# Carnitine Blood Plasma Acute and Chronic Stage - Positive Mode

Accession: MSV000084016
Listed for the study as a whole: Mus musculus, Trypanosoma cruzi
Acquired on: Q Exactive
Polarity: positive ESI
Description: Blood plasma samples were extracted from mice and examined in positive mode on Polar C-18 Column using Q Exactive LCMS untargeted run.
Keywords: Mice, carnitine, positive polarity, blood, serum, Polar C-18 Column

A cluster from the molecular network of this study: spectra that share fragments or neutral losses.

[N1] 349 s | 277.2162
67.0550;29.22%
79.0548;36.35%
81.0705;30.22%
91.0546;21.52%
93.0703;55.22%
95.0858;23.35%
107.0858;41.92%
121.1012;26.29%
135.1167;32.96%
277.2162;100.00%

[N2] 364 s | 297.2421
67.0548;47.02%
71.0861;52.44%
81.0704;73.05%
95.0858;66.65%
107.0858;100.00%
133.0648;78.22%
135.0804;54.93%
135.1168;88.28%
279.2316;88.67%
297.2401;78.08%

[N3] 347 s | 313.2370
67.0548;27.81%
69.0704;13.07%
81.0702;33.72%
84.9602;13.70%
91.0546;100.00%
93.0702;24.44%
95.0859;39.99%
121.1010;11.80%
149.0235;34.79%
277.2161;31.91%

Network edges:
N1 to N2: +20.0259, +H4O
N1 to N3: +36.0208, +H4O2

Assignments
N1: C18H30O3, seen as [M+H-H2O]+: FA 18:3;O. Class: fatty acid.
N2: Tentative: FA 18:2;O (C18H32O3, [M+H]+).
N3: Fragments: 95.0859 C7H11+, 91.0546 C7H7+, 81.0702 C6H9+. The ion is C18H33O4+. Confidence 1.00.
